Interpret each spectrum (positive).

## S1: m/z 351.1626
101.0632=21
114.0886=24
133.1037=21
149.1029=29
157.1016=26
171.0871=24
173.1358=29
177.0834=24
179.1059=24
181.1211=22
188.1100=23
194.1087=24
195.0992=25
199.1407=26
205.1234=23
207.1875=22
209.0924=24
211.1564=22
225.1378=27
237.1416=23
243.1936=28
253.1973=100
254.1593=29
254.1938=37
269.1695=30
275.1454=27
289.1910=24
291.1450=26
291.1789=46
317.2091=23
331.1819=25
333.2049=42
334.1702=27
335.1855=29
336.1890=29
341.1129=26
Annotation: No annotation. RT 240 s.

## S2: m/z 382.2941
85.0285=17 C4H5O2+
97.1026=13 C7H13+
99.0036=12
107.0862=12 C8H11+
109.0654=17 C7H9O+
109.1029=15 C8H13+
110.0597=16 C6H8NO+
111.0816=13 C7H11O+
113.9673=12
121.0603=16
137.0964=15 C9H13O+
144.1029=11 C7H14NO2+
165.0924=13 C10H13O2+
172.1205=11
172.9444=12
173.1619=11
183.1554=13
193.1995=12
195.1198=16
205.0915=18
221.2058=12
239.1913=11
243.1499=11
270.1110=19
287.1522=12
323.1802=14
323.2231=41 C19H31O4+ (loss of C3H9N)
324.2286=15
341.1236=16
359.1128=14
364.2513=13
365.2492=13
367.8833=12
377.1270=12
380.2389=12
382.2936=100 precursor
Annotation: Lipid: CAR 15:2 (C22H39NO4, [M+H]+). Double-bond position and branching are not determined. RT 321 s.

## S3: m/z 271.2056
95.0839=7 C7H11+
97.0658=8 C6H9O+
107.0829=3
109.1018=6 C8H13+
119.0858=3 C9H11+
121.1010=4 C9H13+
123.0807=6 C8H11O+
135.1183=5 C10H15+
143.0841=4 C11H11+
145.1017=5 C11H13+
146.1065=3
147.1141=7
157.0993=6
159.1166=7 C12H15+
161.0975=3 C11H13O+
161.1338=7 C12H17+
163.1095=4
169.1028=4 C13H13+
171.1174=10 C13H15+
175.1476=9 C13H19+ (loss of C6H8O)
183.1184=6 C14H15+ (loss of C5H12O)
189.1282=9 C13H17O+ (loss of C6H10)
190.1284=3
197.1333=7 C15H17+ (loss of C4H10O)
198.1378=4
199.1491=4 C15H19+ (loss of C4H8O)
211.1519=5
213.1635=16 C16H21+ (loss of C3H6O)
214.1674=4
225.1621=5 C17H21+ (loss of C2H6O)
227.1779=5 C17H23+ (loss of C2H4O)
228.1798=3
229.1963=3 C17H25+ (loss of C2H2O)
253.1948=46 C19H25+ (loss of H2O)
254.1985=7
271.2064=100 precursor
Annotation: Composition C19H27O+; not identified further. Estimated probability 0.99. RT 234 s.

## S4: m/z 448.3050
109.1022=6 C8H13+
133.0653=16 C9H9O+
145.1008=19 C11H13+
161.1286=9
163.1471=9 C12H19+
167.1483=6
175.1117=7 C12H15O+
197.1326=6 C15H17+
199.1466=9 C15H19+
201.1641=9 C15H21+
209.1785=6
213.1664=7 C16H21+
216.1805=7
241.1964=13 C18H25+
243.1734=9 C17H23O+
245.1520=9 C16H21O2+
247.1737=7
280.2157=8
297.1329=14
298.1419=6
307.2424=8 C23H31+
309.2563=72 C23H33+
310.2644=18
319.2052=8 C23H27O+
319.2397=9 C24H31+
337.2517=12 C24H33O+
338.2487=10 C23H32NO+
355.2636=39 C24H35O2+ (loss of C2H7NO3)
356.2657=16
357.2664=7
373.2760=19 C24H37O3+ (loss of C2H5NO2)
374.2653=6 C23H36NO3+ (loss of C3H6O2)
412.2822=16 C26H38NO3+ (loss of 2 H2O)
430.2932=16 C26H40NO4+ (loss of H2O)
431.3070=6
448.3055=100 precursor
Annotation: Composition C26H42NO5+; not identified further. Estimated probability 1.00. RT 272 s.

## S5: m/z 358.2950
85.0290=16 C4H5O2+
86.0325=2
112.0742=3 C6H10NO+
113.0615=2 C6H9O2+
114.1440=2
117.0883=2
123.0826=2
127.0759=2 C7H11O2+
129.1035=2
133.0694=2
133.0992=2
144.1019=4 C7H14NO2+
165.0927=2 C10H13O2+
171.0981=2
171.1372=2 C10H19O2+
175.1160=2
185.1367=2
191.0771=2
195.1480=2
195.1799=3
196.1647=2
197.1878=2 C13H25O+
213.1843=2 C13H25O2+
215.2010=2 C13H27O2+
229.1961=2 C17H25+
240.2400=2
264.1875=2
276.2369=2
297.2043=2
299.2223=10 C17H31O4+ (loss of C3H9N)
300.2216=4
337.2073=2
342.1549=2
356.1495=2
356.2777=9
358.2964=100 precursor
Annotation: Level 3: CAR 13:0 | C20H39NO4 | [M+H]+. RT 308 s.

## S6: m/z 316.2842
93.0714=6 C7H9+
95.0905=7
105.0690=5 C8H9+
110.0639=6
123.1186=6 C9H15+
123.1442=5
125.1345=7
149.0600=7
149.1319=5 C11H17+
197.1872=5
198.1861=5 C12H24NO+
208.2091=7
212.2080=5
214.2172=5 C13H28NO+
231.0748=6
237.2180=7
239.2374=7 C16H31O+ (loss of C2H7NO2)
240.1192=6
247.0814=5
248.2316=6
250.2543=25 C17H32N+ (loss of CH6O3)
251.2571=5
260.2381=8
262.2574=5
263.2376=5 C18H31O+ (loss of 2 H2O + NH3)
265.1622=5
268.2760=6
278.2452=21
279.2299=6
280.2636=100 C18H34NO+ (loss of 2 H2O)
281.2661=18
282.2530=5
288.1384=6
297.7466=5
298.2739=32 C18H36NO2+ (loss of H2O)
316.2863=30 precursor
Annotation: Composition C18H38NO3+; not identified further. Estimated probability 0.93. RT 288 s.
Candidates for C18H37NO3 [M+H]+, with the chance of each: Prosopine, CC(O)CCCCCCCCCCC1CCC(O)C(CO)N1: 10%; other: 90%

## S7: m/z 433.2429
97.0890=3
97.1021=7 C7H13+
107.0890=5
125.0955=11 C8H13O+
127.1012=3
135.0809=8 C9H11O+
146.1051=3
153.0893=4 C9H13O2+
154.0913=3
161.1304=4
171.1018=24 C9H15O3+
175.1467=3
183.0133=3
184.0709=4
189.1114=29 C9H17O4+
189.1635=5 C14H21+
190.1213=4
210.1223=4
222.1483=4
227.1292=62 C12H19O4+
228.1344=22
245.1374=78 C12H21O5+
246.1427=7
247.1468=5
255.2127=15 C19H27+
256.2202=5
324.3470=4
369.2419=4
397.2219=20 C21H33O7+ (loss of 2 H2O)
398.2265=6
399.2330=6
415.2347=100 C21H35O8+ (loss of H2O)
416.2391=18
417.2398=6
431.2439=14
431.3210=6
Annotation: Best ion formula, uncertain: C21H37O9+. RT 261 s.

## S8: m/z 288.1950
106.0623=25
107.0861=14 C8H11+
109.0653=19 C7H9O+
113.0623=18
167.1421=100 C11H19O+
167.1676=11
169.0926=21
169.1599=24 C11H21O+
174.1274=14 C12H16N+
181.1234=11 C11H17O2+
185.1524=37 C11H21O2+
186.1332=21
197.1528=7 C12H21O2+ (loss of C6H5N)
200.1364=13
203.1452=16 C14H19O+ (loss of C4H7NO)
210.1618=12
211.2053=15
214.1618=20
221.0860=20
228.1445=14
235.2130=14
242.1508=15
242.1896=78 C17H24N+ (loss of CH2O2)
243.1956=10
244.1879=10
253.2199=11
260.2010=24 C17H26NO+ (loss of CO)
260.2718=14
270.1893=12
270.2188=16
288.1966=11 precursor
Annotation: Composition C18H26NO2+; not identified further. Estimated probability 0.97. RT 325 s.

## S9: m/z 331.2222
84.0442=16 C4H6NO+
93.0721=8
102.0506=8
129.0206=9
129.0685=16 C10H9+
129.1518=9
130.0497=84 C5H8NO3+
130.0830=9
137.0545=8 C3H9N2O4+
147.0772=65 C5H11N2O3+
148.0809=9
149.1354=8
158.1534=8 C9H20NO+
167.1099=10
167.1428=59 C11H19O+
168.1471=9
184.0974=8 C9H14NO3+
184.1724=18
185.1744=12
191.1182=9
203.1342=10
205.0204=8
213.1637=8
222.1816=14
245.1228=9
256.0869=8
261.2113=9
285.2254=10
286.1646=8 C14H24NO5+ (loss of C2H7N)
295.1851=8
295.2211=9
296.1874=21 C16H26NO4+ (loss of H2O + NH3)
297.1907=9
313.2126=90 C16H29N2O4+ (loss of H2O)
314.2116=13
331.2228=100 precursor
Annotation: Likely formula C16H30N2O5 ([M+H]+, ion C16H31N2O5+). Class: Carboxylic acids and derivatives. Estimated probability 0.94. RT 240 s.

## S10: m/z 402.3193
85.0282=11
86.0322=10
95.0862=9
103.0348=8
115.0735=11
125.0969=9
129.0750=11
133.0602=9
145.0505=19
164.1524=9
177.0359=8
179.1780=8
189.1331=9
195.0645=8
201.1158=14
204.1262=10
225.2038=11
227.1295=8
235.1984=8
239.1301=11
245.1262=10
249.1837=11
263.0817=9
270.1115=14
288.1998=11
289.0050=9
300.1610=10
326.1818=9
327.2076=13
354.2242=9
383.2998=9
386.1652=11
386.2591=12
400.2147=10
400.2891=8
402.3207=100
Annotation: Not annotated. RT 308 s.

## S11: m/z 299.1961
83.0618=6 C4H7N2+
84.0433=8 C4H6NO+
85.0291=8 C4H5O2+
91.0537=8 C7H7+
97.0654=16 C6H9O+
109.0999=7 C8H13+
116.1483=9
129.0677=26 C5H9N2O2+
130.0484=42 C5H8NO3+
131.0521=8
132.0580=7
147.0068=13
147.0776=33 C5H11N2O3+
148.0780=6
153.0929=7 C9H13O2+
153.1253=24
154.1296=6
157.1235=7 C9H17O2+
170.1576=14
191.1127=7
193.0917=6
199.1434=9 C10H19N2O2+
208.1748=8
228.0937=7
236.1623=12 C14H22NO2+ (loss of CH5NO2)
241.1476=19
241.1945=7
242.1480=8
243.0600=8
254.1748=8 C14H24NO3+ (loss of CH3NO)
280.1227=6
280.1760=12
281.1824=9
282.1685=25 C15H24NO4+ (loss of NH3)
283.1734=12
299.1951=100 precursor
Annotation: Composition C15H27N2O4+; not identified further. Class: Carboxylic acids and derivatives. Estimated probability 0.97. RT 234 s.

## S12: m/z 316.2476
85.0288=15 C4H5O2+
94.0326=5
127.0736=2 C7H11O2+
127.1118=5 C8H15O+
127.1512=6
139.0481=4
139.1162=4
143.0665=4
144.1026=6 C7H14NO2+
153.1275=6 C10H17O+
155.1500=8
163.0773=4 C10H11O2+
165.0517=3
173.1555=7 C10H21O2+
180.0961=2
183.0641=5
201.9213=4
212.2045=10
213.2132=5
219.1748=6 C15H23O+ (loss of C2H11NO3)
226.2209=5
257.1715=13
258.1754=6
263.1591=6
279.2004=4
281.1805=3
282.1798=4
299.1852=3
299.2383=4
301.1695=3
314.2334=3
316.2469=100 precursor
Annotation: Lipid: CAR 10:0 (C17H33NO4, [M+H]+). Branching and the place of the chain on the backbone are not determined. RT 255 s.

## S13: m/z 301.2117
83.0604=2
84.0443=2
95.0854=8 C7H11+
96.0851=2
101.0709=6 C4H9N2O+
101.0913=2
102.0591=2
111.1134=2
129.0670=43 C5H9N2O2+
130.0503=100 C5H8NO3+
131.0536=4
137.0628=3
137.1339=25 C10H17+
138.1385=4
146.0717=2
147.0762=49 C5H11N2O3+
148.0815=6
151.1136=2
155.1399=3
164.0810=2
170.1539=3
171.0799=2
172.1711=13 C10H22NO+
200.1567=2
213.0942=2
256.2002=2
257.9901=2
283.2033=12 C15H27N2O3+ (loss of H2O)
284.1888=18 C15H26NO4+ (loss of NH3)
284.2815=2
285.1895=3
299.1786=2
301.2145=47 precursor
Annotation: Likely formula C15H28N2O4 ([M+H]+, ion C15H29N2O4+). Estimated probability 0.97. RT 244 s.
Candidates for C15H28N2O4 [M+H]+, with the chance of each: Gln-C10:0, CCCCCCCCCC(=O)NC(CCC(N)=O)C(=O)O: 30%; other: 70%

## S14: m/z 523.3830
99.0808=41 C6H11O+
100.0841=10
101.0978=13 C6H13O+
115.0761=15 C6H11O2+
117.0902=15 C6H13O2+
125.0935=6
149.0898=4
156.8063=4
156.9759=4
157.1227=100 C9H17O2+
158.1251=18
173.1241=4
175.1324=14 C9H19O3+
189.1164=4
190.1091=4
195.1227=5 C8H19O5+
207.1022=4
215.1646=35 C12H23O3+
216.1665=4
225.1109=4
227.0872=5
227.1202=4
233.1768=10 C12H25O4+
239.0806=4
251.1874=6 C12H27O5+
251.2215=4
267.1605=4
267.1996=4
273.2094=5 C15H29O4+
291.2234=5
302.1980=4
331.2411=4
349.2696=5
367.2704=4
498.7618=4
523.3818=18 precursor
Annotation: Likely formula C27H54O9 ([M+H]+, ion C27H55O9+). Estimated probability 0.93. RT 340 s.
Candidates for C27H54O9 [M+H]+, with the chance of each: C=CCOCC(C)OCC(C)OCC(C)OCC(C)OCC(C)OCC(C)OCC(C)OCC(C)O (in silico): 14%; C=CCOC(C)COC(C)COC(C)COC(C)COC(C)COC(C)COC(C)COC(C)CO (in silico): 4%; other: 82%

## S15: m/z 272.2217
90.0553=100 C3H8NO2+
91.0593=4
97.1007=2
163.1470=5 C12H19+
173.1296=2
181.1561=2
237.2202=3
245.1772=2
255.2332=3
272.2224=36 precursor
Annotation: Composition C15H30NO3+; not identified further. Estimated probability 1.00. RT 345 s.

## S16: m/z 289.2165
107.0823=6
116.0561=5
121.1033=6
131.0899=7
133.1008=6 C10H13+
135.1170=8 C10H15+
145.1010=11 C11H13+
147.1180=9 C11H15+
157.1026=13 C12H13+
159.1185=8 C12H15+
164.1115=5
171.1157=20 C13H15+
173.1324=11 C13H17+
183.1192=15
185.1327=16 C14H17+
195.1144=6
197.1326=37
211.1491=11 C16H19+ (loss of C3H10O2)
212.1532=8
213.1642=66 C16H21+ (loss of C3H8O2)
214.1688=9
224.1500=7
225.1643=13 C17H21+ (loss of C2H8O2)
226.1651=7
229.1587=8 C16H21O+ (loss of C3H8O)
231.1758=13 C16H23O+ (loss of C3H6O)
253.1947=100 C19H25+ (loss of 2 H2O)
253.2305=9
253.2798=6
254.1973=17
255.2082=8
271.1558=7
271.2060=73 C19H27O+ (loss of H2O)
271.2479=6
272.2120=16
289.2137=24 precursor
Annotation: Likely formula C19H28O2 ([M+H]+, ion C19H29O2+). Estimated probability 0.96. RT 287 s.
Candidates for C19H28O2 [M+H]+, with the chance of each: Dehydroepiandrosterone, CC12CCC3C(CC=C4CC(O)CCC43C)C1CCC2=O: 13%; other: 87%

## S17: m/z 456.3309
85.0296=10 C4H5O2+
86.0396=2
93.0684=3 C7H9+
99.0804=7 C6H11O+
103.0792=2
107.0472=2
109.0406=2
121.1037=4
127.0915=2
133.0987=3
141.0892=2 C8H13O2+
144.0854=2
144.1030=4 C7H14NO2+
145.0531=2
147.1228=2
149.1370=2
162.1327=2
163.1079=3
171.1241=2
177.0914=2 C11H13O2+
179.1379=3
189.1439=3
193.0835=2
217.1963=4 C16H25+
217.2186=2 C13H29O2+
225.1528=2
235.2074=2 C16H27O+
237.8444=2
252.2074=2
253.2142=5 C16H29O2+
283.1909=2 C16H27O4+
343.3677=2
362.2637=2
398.3322=2
454.3185=3
456.3323=100 precursor
Annotation: [M+H]+ of CAR 18:2;O2, C25H45NO6 (rule-based lipid annotation). Only the carbons, unsaturation and extra oxygens of the chain are known. RT 277 s.

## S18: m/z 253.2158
85.0577=12
91.0555=14 C7H7+
95.0860=13 C7H11+
97.1014=31 C7H13+
102.0605=13
107.0837=12 C8H11+
109.1008=12 C8H13+
111.1156=21 C8H15+
119.0868=14 C9H11+
121.1048=13
123.1187=14 C9H15+
125.0944=24 C8H13O+
125.1100=15
125.1318=12 C9H17+
127.0803=11
135.1188=17 C10H15+
137.0980=17 C9H13O+
137.1306=16
139.1097=22
141.0914=13 C8H13O2+
147.1136=12
149.1344=11 C11H17+
155.0863=15
161.1096=15
165.1293=22 C11H17O+ (loss of C5H12O)
169.1210=13 C10H17O2+ (loss of C6H12)
171.1373=11 C10H19O2+ (loss of C6H10)
191.1723=19
193.1948=28 C14H25+ (loss of C2H4O2)
197.1544=15 C12H21O2+ (loss of C4H8)
217.1958=44 C16H25+ (loss of 2 H2O)
218.1929=18
235.2057=100 C16H27O+ (loss of H2O)
236.2106=17
237.2186=12
253.2160=63 precursor
Annotation: Composition C16H29O2+; not identified further. Estimated probability 0.99. RT 321 s.

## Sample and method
Sample origin: Homo sapiens
Mass spectrometer: maXis
Clinical group: healthy
Method: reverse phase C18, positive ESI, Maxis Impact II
Time: Week 9
Material: skin swab, armpit
Title: Lululemon clothes study
Tags: clothes, beauty
